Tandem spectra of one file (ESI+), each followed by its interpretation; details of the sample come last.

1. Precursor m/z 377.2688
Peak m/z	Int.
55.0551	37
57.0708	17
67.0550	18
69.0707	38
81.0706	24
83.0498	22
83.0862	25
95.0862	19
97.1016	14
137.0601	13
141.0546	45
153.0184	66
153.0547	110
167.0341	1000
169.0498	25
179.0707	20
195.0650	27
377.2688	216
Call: The ion is C23H37O4+. (p = 0.96). CE 27.5.
Assigned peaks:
  377.2688 C23H37O4+ (precursor)
  167.0341 C8H7O4+
  153.0547 C8H9O3+
  153.0184 C7H5O4+
  141.0546 C7H9O3+

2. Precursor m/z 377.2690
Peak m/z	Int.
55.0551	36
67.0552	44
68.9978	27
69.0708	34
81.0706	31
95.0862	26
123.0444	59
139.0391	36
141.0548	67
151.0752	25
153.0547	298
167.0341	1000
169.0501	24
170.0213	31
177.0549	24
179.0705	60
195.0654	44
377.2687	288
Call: The ion is C23H37O4+. (p = 0.96). CE 27.5.
Assigned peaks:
  377.2687 C23H37O4+ (precursor)
  195.0654 C10H11O4+
  179.0705 C10H11O3+
  167.0341 C8H7O4+
  153.0547 C8H9O3+
  141.0548 C7H9O3+
  123.0444 C7H7O2+
  67.0552 C5H7+

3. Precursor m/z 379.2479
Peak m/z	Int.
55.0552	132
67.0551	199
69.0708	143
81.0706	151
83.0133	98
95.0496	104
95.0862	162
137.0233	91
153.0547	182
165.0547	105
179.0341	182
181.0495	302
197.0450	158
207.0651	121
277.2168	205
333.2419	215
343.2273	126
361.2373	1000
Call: The ion is C22H35O5+. (p = 0.99). CE 27.5.
Assigned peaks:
  361.2373 C22H33O4+ (loss of H2O)
  343.2273 C22H31O3+ (loss of 2 H2O)
  277.2168 C18H29O2+
  207.0651 C11H11O4+
  197.0450 C9H9O5+
  181.0495 C9H9O4+
  179.0341 C9H7O4+
  165.0547 C9H9O3+
  153.0547 C8H9O3+
  137.0233 C7H5O3+
  95.0862 C7H11+
  95.0496 C6H7O+
  83.0133 C4H3O2+
  81.0706 C6H9+
  69.0708 C5H9+
  67.0551 C5H7+
  55.0552 C4H7+

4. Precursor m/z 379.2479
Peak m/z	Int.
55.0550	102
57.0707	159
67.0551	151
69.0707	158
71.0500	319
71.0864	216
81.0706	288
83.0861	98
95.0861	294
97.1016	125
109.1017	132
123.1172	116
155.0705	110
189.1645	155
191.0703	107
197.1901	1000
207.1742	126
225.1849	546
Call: Likely formula C22H34O5 ([M+H]+, ion C22H35O5+). (p = 0.99). CE 27.5.
Assigned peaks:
  225.1849 C14H25O2+
  207.1742 C14H23O+
  197.1901 C13H25O+
  191.0703 C11H11O3+
  189.1645 C14H21+
  155.0705 C8H11O3+
  123.1172 C9H15+
  109.1017 C8H13+
  97.1016 C7H13+
  95.0861 C7H11+
  83.0861 C6H11+
  81.0706 C6H9+
  71.0864 C5H11+
  71.0500 C4H7O+
  69.0707 C5H9+
  67.0551 C5H7+
  57.0707 C4H9+
  55.0550 C4H7+

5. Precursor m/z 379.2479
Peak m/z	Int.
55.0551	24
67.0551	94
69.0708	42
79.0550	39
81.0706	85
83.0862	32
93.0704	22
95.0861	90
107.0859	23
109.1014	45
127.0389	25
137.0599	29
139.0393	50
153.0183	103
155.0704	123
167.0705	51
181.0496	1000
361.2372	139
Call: The ion is C22H35O5+. (p = 1.00). CE 27.5.
Assigned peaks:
  361.2372 C22H33O4+ (loss of H2O)
  181.0496 C9H9O4+
  167.0705 C9H11O3+
  155.0704 C8H11O3+
  153.0183 C7H5O4+
  139.0393 C7H7O3+
  109.1014 C8H13+
  95.0861 C7H11+
  81.0706 C6H9+
  69.0708 C5H9+
  67.0551 C5H7+

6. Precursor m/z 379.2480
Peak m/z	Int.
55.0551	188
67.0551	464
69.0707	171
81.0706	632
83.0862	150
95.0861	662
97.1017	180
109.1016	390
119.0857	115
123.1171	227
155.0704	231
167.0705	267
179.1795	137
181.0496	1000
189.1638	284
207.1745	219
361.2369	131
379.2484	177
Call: The ion is C22H35O5+. (p = 1.00). CE 27.5.
Assigned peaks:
  379.2484 C22H35O5+ (precursor)
  361.2369 C22H33O4+ (loss of H2O)
  207.1745 C14H23O+
  189.1638 C14H21+
  181.0496 C9H9O4+
  179.1795 C13H23+
  167.0705 C9H11O3+
  155.0704 C8H11O3+
  123.1171 C9H15+
  119.0857 C9H11+
  109.1016 C8H13+
  97.1017 C7H13+
  95.0861 C7H11+
  83.0862 C6H11+
  81.0706 C6H9+
  69.0707 C5H9+
  67.0551 C5H7+
  55.0551 C4H7+

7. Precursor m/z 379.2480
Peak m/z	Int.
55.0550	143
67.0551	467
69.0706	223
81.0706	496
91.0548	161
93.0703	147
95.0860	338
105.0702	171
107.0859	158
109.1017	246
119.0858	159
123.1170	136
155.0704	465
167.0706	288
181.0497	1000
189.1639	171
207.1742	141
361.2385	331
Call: The ion is C22H35O5+. (p = 1.00). CE 27.5.
Assigned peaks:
  361.2385 C22H33O4+ (loss of H2O)
  207.1742 C14H23O+
  189.1639 C14H21+
  181.0497 C9H9O4+
  167.0706 C9H11O3+
  155.0704 C8H11O3+
  123.1170 C9H15+
  119.0858 C9H11+
  109.1017 C8H13+
  107.0859 C8H11+
  105.0702 C8H9+
  95.0860 C7H11+
  93.0703 C7H9+
  91.0548 C7H7+
  81.0706 C6H9+
  69.0706 C5H9+
  67.0551 C5H7+
  55.0550 C4H7+

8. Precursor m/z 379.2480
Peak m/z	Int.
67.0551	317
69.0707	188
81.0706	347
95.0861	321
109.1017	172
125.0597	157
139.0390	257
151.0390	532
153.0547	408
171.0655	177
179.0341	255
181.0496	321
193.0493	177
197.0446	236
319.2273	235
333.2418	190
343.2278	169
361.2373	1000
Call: The ion is C22H35O5+. (p = 1.00). CE 27.5.
Assigned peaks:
  361.2373 C22H33O4+ (loss of H2O)
  343.2278 C22H31O3+ (loss of 2 H2O)
  319.2273 C20H31O3+ (loss of C2H4O2)
  197.0446 C9H9O5+
  193.0493 C10H9O4+
  181.0496 C9H9O4+
  179.0341 C9H7O4+
  171.0655 C8H11O4+
  153.0547 C8H9O3+
  151.0390 C8H7O3+
  139.0390 C7H7O3+
  125.0597 C7H9O2+
  109.1017 C8H13+
  95.0861 C7H11+
  81.0706 C6H9+
  69.0707 C5H9+
  67.0551 C5H7+

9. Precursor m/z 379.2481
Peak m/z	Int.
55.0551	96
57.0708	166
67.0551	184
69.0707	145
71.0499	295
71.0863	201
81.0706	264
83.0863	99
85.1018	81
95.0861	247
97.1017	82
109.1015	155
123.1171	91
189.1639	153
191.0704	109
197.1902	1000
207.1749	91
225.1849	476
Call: Likely formula C22H34O5 ([M+H]+, ion C22H35O5+). (p = 0.99). CE 27.5.
Assigned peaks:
  225.1849 C14H25O2+
  207.1749 C14H23O+
  197.1902 C13H25O+
  191.0704 C11H11O3+
  189.1639 C14H21+
  123.1171 C9H15+
  109.1015 C8H13+
  97.1017 C7H13+
  95.0861 C7H11+
  85.1018 C6H13+
  83.0863 C6H11+
  81.0706 C6H9+
  71.0863 C5H11+
  71.0499 C4H7O+
  69.0707 C5H9+
  67.0551 C5H7+
  57.0708 C4H9+
  55.0551 C4H7+

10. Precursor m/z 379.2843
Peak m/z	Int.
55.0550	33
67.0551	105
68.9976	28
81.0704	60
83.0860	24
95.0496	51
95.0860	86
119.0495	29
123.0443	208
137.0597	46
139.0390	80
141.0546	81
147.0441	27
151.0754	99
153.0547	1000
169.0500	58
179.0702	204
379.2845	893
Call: The ion is C23H39O4+. Likely class: Organooxygen compounds. (p = 0.99). CE 27.5.
Assigned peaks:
  379.2845 C23H39O4+ (precursor)
  179.0702 C10H11O3+
  169.0500 C8H9O4+
  153.0547 C8H9O3+
  151.0754 C9H11O2+
  141.0546 C7H9O3+
  139.0390 C7H7O3+
  137.0597 C8H9O2+
  123.0443 C7H7O2+
  95.0860 C7H11+
  95.0496 C6H7O+
  81.0704 C6H9+
  67.0551 C5H7+

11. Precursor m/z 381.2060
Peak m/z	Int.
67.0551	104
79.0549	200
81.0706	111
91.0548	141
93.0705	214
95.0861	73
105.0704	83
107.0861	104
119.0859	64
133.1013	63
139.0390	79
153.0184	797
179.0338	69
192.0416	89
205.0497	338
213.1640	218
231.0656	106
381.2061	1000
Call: Ion formula probably C24H29O4+. (p = 0.79). CE 27.5.
Assigned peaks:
  381.2061 C24H29O4+ (precursor)
  231.0656 C13H11O4+
  213.1640 C16H21+
  205.0497 C11H9O4+
  192.0416 C10H8O4+•
  179.0338 C9H7O4+
  153.0184 C7H5O4+
  139.0390 C7H7O3+
  133.1013 C10H13+
  119.0859 C9H11+
  107.0861 C8H11+
  105.0704 C8H9+
  95.0861 C7H11+
  93.0705 C7H9+
  91.0548 C7H7+
  81.0706 C6H9+
  79.0549 C6H7+
  67.0551 C5H7+

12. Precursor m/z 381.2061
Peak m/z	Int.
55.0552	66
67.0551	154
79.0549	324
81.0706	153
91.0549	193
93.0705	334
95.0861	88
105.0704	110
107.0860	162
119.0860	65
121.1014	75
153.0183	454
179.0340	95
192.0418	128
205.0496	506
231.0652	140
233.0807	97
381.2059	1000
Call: Ion formula probably C24H29O4+. (p = 0.79). CE 27.5.
Assigned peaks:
  381.2059 C24H29O4+ (precursor)
  233.0807 C13H13O4+
  231.0652 C13H11O4+
  205.0496 C11H9O4+
  192.0418 C10H8O4+•
  179.0340 C9H7O4+
  153.0183 C7H5O4+
  121.1014 C9H13+
  119.0860 C9H11+
  107.0860 C8H11+
  105.0704 C8H9+
  95.0861 C7H11+
  93.0705 C7H9+
  91.0549 C7H7+
  81.0706 C6H9+
  79.0549 C6H7+
  67.0551 C5H7+
  55.0552 C4H7+

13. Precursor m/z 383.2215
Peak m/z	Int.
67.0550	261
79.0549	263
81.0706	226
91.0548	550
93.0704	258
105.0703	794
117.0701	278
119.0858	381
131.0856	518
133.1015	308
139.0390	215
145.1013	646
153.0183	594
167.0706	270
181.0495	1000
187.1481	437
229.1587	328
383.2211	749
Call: The ion is C24H31O4+. (p = 1.00). CE 27.5.
Assigned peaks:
  383.2211 C24H31O4+ (precursor)
  229.1587 C16H21O+
  187.1481 C14H19+
  181.0495 C9H9O4+
  167.0706 C9H11O3+
  153.0183 C7H5O4+
  145.1013 C11H13+
  139.0390 C7H7O3+
  133.1015 C10H13+
  131.0856 C10H11+
  119.0858 C9H11+
  117.0701 C9H9+
  105.0703 C8H9+
  93.0704 C7H9+
  91.0548 C7H7+
  81.0706 C6H9+
  79.0549 C6H7+
  67.0550 C5H7+

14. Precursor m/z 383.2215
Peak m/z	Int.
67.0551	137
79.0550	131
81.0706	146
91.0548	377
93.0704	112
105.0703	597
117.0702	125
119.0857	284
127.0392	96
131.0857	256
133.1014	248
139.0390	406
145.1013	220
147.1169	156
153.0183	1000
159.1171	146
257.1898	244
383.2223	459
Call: The ion is C24H31O4+. (p = 1.00). CE 27.5.
Assigned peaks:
  383.2223 C24H31O4+ (precursor)
  257.1898 C18H25O+
  159.1171 C12H15+
  153.0183 C7H5O4+
  147.1169 C11H15+
  145.1013 C11H13+
  139.0390 C7H7O3+
  133.1014 C10H13+
  131.0857 C10H11+
  127.0392 C6H7O3+
  119.0857 C9H11+
  117.0702 C9H9+
  105.0703 C8H9+
  93.0704 C7H9+
  91.0548 C7H7+
  81.0706 C6H9+
  79.0550 C6H7+
  67.0551 C5H7+

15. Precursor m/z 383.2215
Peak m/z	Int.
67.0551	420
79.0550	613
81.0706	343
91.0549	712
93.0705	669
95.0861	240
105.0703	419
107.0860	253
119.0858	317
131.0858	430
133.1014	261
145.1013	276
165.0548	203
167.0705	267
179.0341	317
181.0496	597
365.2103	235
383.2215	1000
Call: The ion is C24H31O4+. (p = 0.94). CE 27.5.
Assigned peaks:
  383.2215 C24H31O4+ (precursor)
  181.0496 C9H9O4+
  179.0341 C9H7O4+
  167.0705 C9H11O3+
  165.0548 C9H9O3+
  145.1013 C11H13+
  133.1014 C10H13+
  131.0858 C10H11+
  119.0858 C9H11+
  107.0860 C8H11+
  105.0703 C8H9+
  95.0861 C7H11+
  93.0705 C7H9+
  91.0549 C7H7+
  81.0706 C6H9+
  79.0550 C6H7+
  67.0551 C5H7+

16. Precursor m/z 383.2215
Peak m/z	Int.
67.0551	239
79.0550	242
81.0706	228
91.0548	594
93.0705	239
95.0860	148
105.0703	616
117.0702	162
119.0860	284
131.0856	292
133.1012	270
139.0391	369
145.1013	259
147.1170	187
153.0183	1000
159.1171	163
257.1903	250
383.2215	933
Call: The ion is C24H31O4+. (p = 1.00). CE 27.5.
Assigned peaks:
  383.2215 C24H31O4+ (precursor)
  257.1903 C18H25O+
  159.1171 C12H15+
  153.0183 C7H5O4+
  147.1170 C11H15+
  145.1013 C11H13+
  139.0391 C7H7O3+
  133.1012 C10H13+
  131.0856 C10H11+
  119.0860 C9H11+
  117.0702 C9H9+
  105.0703 C8H9+
  95.0860 C7H11+
  93.0705 C7H9+
  91.0548 C7H7+
  81.0706 C6H9+
  79.0550 C6H7+
  67.0551 C5H7+

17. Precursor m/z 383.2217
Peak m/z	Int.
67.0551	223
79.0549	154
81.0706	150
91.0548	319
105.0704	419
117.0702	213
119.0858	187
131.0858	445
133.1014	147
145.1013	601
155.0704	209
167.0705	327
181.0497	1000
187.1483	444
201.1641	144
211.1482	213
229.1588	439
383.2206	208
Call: The ion is C24H31O4+. (p = 1.00). CE 27.5.
Assigned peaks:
  383.2206 C24H31O4+ (precursor)
  229.1588 C16H21O+
  211.1482 C16H19+
  201.1641 C15H21+
  187.1483 C14H19+
  181.0497 C9H9O4+
  167.0705 C9H11O3+
  155.0704 C8H11O3+
  145.1013 C11H13+
  133.1014 C10H13+
  131.0858 C10H11+
  119.0858 C9H11+
  117.0702 C9H9+
  105.0704 C8H9+
  91.0548 C7H7+
  81.0706 C6H9+
  79.0549 C6H7+
  67.0551 C5H7+

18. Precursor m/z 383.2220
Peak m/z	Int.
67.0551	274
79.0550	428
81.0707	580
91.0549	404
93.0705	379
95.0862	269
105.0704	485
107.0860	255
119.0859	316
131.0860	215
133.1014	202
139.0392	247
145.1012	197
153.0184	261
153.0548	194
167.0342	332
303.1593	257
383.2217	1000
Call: The ion is C24H31O4+. (p = 1.00). CE 27.5.
Assigned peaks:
  383.2217 C24H31O4+ (precursor)
  303.1593 C18H23O4+ (loss of C6H8)
  167.0342 C8H7O4+
  153.0548 C8H9O3+
  153.0184 C7H5O4+
  145.1012 C11H13+
  139.0392 C7H7O3+
  133.1014 C10H13+
  131.0860 C10H11+
  119.0859 C9H11+
  107.0860 C8H11+
  105.0704 C8H9+
  95.0862 C7H11+
  93.0705 C7H9+
  91.0549 C7H7+
  81.0707 C6H9+
  79.0550 C6H7+
  67.0551 C5H7+

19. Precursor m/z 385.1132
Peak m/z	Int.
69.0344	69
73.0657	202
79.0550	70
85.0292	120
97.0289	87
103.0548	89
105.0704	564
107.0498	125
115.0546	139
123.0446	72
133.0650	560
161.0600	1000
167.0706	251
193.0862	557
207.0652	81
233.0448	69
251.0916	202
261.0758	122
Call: Likely formula C17H20O10 ([M+H]+, ion C17H21O10+). (p = 0.94). CE 27.5.
Assigned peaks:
  261.0758 C14H13O5+
  251.0916 C13H15O5+
  233.0448 C12H9O5+
  207.0652 C11H11O4+
  193.0862 C11H13O3+
  167.0706 C9H11O3+
  161.0600 C10H9O2+
  133.0650 C9H9O+
  123.0446 C7H7O2+
  115.0546 C9H7+
  107.0498 C7H7O+
  105.0704 C8H9+
  103.0548 C8H7+
  97.0289 C5H5O2+
  85.0292 C4H5O2+
  79.0550 C6H7+
  73.0657 C4H9O+
  69.0344 C4H5O+

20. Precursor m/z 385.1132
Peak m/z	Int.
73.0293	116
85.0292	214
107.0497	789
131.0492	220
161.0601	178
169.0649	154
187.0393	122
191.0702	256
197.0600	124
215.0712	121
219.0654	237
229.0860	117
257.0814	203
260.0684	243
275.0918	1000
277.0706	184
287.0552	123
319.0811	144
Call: Ion formula probably C17H21O10+. (p = 0.77). CE 27.5.
Assigned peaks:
  319.0811 C16H15O7+ (loss of CH6O3)
  287.0552 C15H11O6+ (loss of C2H10O4)
  277.0706 C14H13O6+
  275.0918 C15H15O5+
  260.0684 C14H12O5+•
  257.0814 C15H13O4+
  229.0860 C14H13O3+
  219.0654 C12H11O4+
  215.0712 C13H11O3+
  197.0600 C13H9O2+
  191.0702 C11H11O3+
  187.0393 C11H7O3+
  169.0649 C12H9O+
  161.0601 C10H9O2+
  131.0492 C9H7O+
  107.0497 C7H7O+
  85.0292 C4H5O2+
  73.0293 C3H5O2+

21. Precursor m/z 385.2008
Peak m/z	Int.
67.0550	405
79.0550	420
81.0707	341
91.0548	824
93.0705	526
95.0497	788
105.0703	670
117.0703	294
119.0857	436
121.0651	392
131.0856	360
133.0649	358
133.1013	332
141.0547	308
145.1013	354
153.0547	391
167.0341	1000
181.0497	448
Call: The ion is C23H29O5+. (p = 0.98). CE 27.5.
Assigned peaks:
  181.0497 C9H9O4+
  167.0341 C8H7O4+
  153.0547 C8H9O3+
  145.1013 C11H13+
  141.0547 C7H9O3+
  133.1013 C10H13+
  133.0649 C9H9O+
  131.0856 C10H11+
  121.0651 C8H9O+
  119.0857 C9H11+
  117.0703 C9H9+
  105.0703 C8H9+
  95.0497 C6H7O+
  93.0705 C7H9+
  91.0548 C7H7+
  81.0707 C6H9+
  79.0550 C6H7+
  67.0550 C5H7+

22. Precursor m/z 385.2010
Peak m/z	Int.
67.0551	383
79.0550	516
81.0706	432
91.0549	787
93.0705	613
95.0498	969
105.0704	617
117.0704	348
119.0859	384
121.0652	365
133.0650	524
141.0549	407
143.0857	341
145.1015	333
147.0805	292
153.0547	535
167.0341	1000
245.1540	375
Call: The ion is C23H29O5+. (p = 0.98). CE 27.5.
Assigned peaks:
  245.1540 C16H21O2+
  167.0341 C8H7O4+
  153.0547 C8H9O3+
  147.0805 C10H11O+
  145.1015 C11H13+
  143.0857 C11H11+
  141.0549 C7H9O3+
  133.0650 C9H9O+
  121.0652 C8H9O+
  119.0859 C9H11+
  117.0704 C9H9+
  105.0704 C8H9+
  95.0498 C6H7O+
  93.0705 C7H9+
  91.0549 C7H7+
  81.0706 C6H9+
  79.0550 C6H7+
  67.0551 C5H7+

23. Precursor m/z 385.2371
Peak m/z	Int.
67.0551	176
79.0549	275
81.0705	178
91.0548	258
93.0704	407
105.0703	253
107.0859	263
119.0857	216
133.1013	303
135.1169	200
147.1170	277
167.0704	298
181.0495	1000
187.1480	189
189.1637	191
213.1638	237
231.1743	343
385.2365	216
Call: The ion is C24H33O4+. (p = 1.00). CE 27.5.
Assigned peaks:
  385.2365 C24H33O4+ (precursor)
  231.1743 C16H23O+
  213.1638 C16H21+
  189.1637 C14H21+
  187.1480 C14H19+
  181.0495 C9H9O4+
  167.0704 C9H11O3+
  147.1170 C11H15+
  135.1169 C10H15+
  133.1013 C10H13+
  119.0857 C9H11+
  107.0859 C8H11+
  105.0703 C8H9+
  93.0704 C7H9+
  91.0548 C7H7+
  81.0705 C6H9+
  79.0549 C6H7+
  67.0551 C5H7+

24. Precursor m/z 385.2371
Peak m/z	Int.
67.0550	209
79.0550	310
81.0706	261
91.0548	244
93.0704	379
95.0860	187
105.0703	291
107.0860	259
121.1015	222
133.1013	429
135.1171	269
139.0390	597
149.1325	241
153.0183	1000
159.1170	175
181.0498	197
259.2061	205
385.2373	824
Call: The ion is C24H33O4+. (p = 0.99). CE 27.5.
Assigned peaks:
  385.2373 C24H33O4+ (precursor)
  259.2061 C18H27O+
  181.0498 C9H9O4+
  159.1170 C12H15+
  153.0183 C7H5O4+
  149.1325 C11H17+
  139.0390 C7H7O3+
  135.1171 C10H15+
  133.1013 C10H13+
  121.1015 C9H13+
  107.0860 C8H11+
  105.0703 C8H9+
  95.0860 C7H11+
  93.0704 C7H9+
  91.0548 C7H7+
  81.0706 C6H9+
  79.0550 C6H7+
  67.0550 C5H7+

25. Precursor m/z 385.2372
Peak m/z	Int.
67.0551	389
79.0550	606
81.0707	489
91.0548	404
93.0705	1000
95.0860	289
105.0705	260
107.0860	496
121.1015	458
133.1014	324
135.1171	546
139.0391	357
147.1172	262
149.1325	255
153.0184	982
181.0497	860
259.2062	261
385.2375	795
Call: The ion is C24H33O4+. (p = 1.00). CE 27.5.
Assigned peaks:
  385.2375 C24H33O4+ (precursor)
  259.2062 C18H27O+
  181.0497 C9H9O4+
  153.0184 C7H5O4+
  149.1325 C11H17+
  147.1172 C11H15+
  139.0391 C7H7O3+
  135.1171 C10H15+
  133.1014 C10H13+
  121.1015 C9H13+
  107.0860 C8H11+
  105.0705 C8H9+
  95.0860 C7H11+
  93.0705 C7H9+
  91.0548 C7H7+
  81.0707 C6H9+
  79.0550 C6H7+
  67.0551 C5H7+

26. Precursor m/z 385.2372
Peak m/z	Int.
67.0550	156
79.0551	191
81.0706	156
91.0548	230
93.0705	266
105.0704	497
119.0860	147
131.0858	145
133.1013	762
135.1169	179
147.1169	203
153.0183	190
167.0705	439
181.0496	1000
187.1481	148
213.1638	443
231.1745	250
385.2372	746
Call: The ion is C24H33O4+. (p = 1.00). CE 27.5.
Assigned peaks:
  385.2372 C24H33O4+ (precursor)
  231.1745 C16H23O+
  213.1638 C16H21+
  187.1481 C14H19+
  181.0496 C9H9O4+
  167.0705 C9H11O3+
  153.0183 C7H5O4+
  147.1169 C11H15+
  135.1169 C10H15+
  133.1013 C10H13+
  131.0858 C10H11+
  119.0860 C9H11+
  105.0704 C8H9+
  93.0705 C7H9+
  91.0548 C7H7+
  81.0706 C6H9+
  79.0551 C6H7+
  67.0550 C5H7+

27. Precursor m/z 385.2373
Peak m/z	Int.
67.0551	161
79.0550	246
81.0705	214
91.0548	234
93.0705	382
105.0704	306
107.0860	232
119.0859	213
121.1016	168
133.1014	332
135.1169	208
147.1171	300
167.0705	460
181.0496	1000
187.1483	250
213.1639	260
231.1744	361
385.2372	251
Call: The ion is C24H33O4+. (p = 1.00). CE 27.5.
Assigned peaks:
  385.2372 C24H33O4+ (precursor)
  231.1744 C16H23O+
  213.1639 C16H21+
  187.1483 C14H19+
  181.0496 C9H9O4+
  167.0705 C9H11O3+
  147.1171 C11H15+
  135.1169 C10H15+
  133.1014 C10H13+
  121.1016 C9H13+
  119.0859 C9H11+
  107.0860 C8H11+
  105.0704 C8H9+
  93.0705 C7H9+
  91.0548 C7H7+
  81.0705 C6H9+
  79.0550 C6H7+
  67.0551 C5H7+

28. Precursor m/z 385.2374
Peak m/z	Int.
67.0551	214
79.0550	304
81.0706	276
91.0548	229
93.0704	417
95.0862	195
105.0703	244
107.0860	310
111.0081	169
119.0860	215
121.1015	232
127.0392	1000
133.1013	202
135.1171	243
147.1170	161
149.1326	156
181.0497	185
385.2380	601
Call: Likely formula C24H32O4 ([M+H]+, ion C24H33O4+). (p = 0.79). CE 27.5.
Assigned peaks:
  385.2380 C24H33O4+ (precursor)
  181.0497 C9H9O4+
  149.1326 C11H17+
  147.1170 C11H15+
  135.1171 C10H15+
  133.1013 C10H13+
  127.0392 C6H7O3+
  121.1015 C9H13+
  119.0860 C9H11+
  111.0081 C5H3O3+
  107.0860 C8H11+
  105.0703 C8H9+
  95.0862 C7H11+
  93.0704 C7H9+
  91.0548 C7H7+
  81.0706 C6H9+
  79.0550 C6H7+
  67.0551 C5H7+
Ranked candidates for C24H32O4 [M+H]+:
  26% CCC=CCC=CCC=CCC=CCCCCC(=O)c1c(O)cc(O)cc1O
  74% not listed

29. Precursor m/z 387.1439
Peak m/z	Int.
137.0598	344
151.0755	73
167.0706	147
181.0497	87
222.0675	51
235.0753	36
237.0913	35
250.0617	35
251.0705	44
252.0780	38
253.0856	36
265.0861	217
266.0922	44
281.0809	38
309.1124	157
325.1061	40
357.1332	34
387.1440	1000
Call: The ion is C21H23O7+. (p = 1.00). CE 27.5.
Assigned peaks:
  387.1440 C21H23O7+ (precursor)
  357.1332 C20H21O6+ (loss of CH2O)
  309.1124 C19H17O4+ (loss of C2H6O3)
  281.0809 C17H13O4+
  265.0861 C17H13O3+
  253.0856 C16H13O3+
  252.0780 C16H12O3+•
  251.0705 C16H11O3+
  237.0913 C16H13O2+
  235.0753 C16H11O2+
  222.0675 C15H10O2+•
  181.0497 C9H9O4+
  167.0706 C9H11O3+
  151.0755 C9H11O2+
  137.0598 C8H9O2+

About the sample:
Source given for the study: Syzygium hancei
Instrument: Q Exactive
Data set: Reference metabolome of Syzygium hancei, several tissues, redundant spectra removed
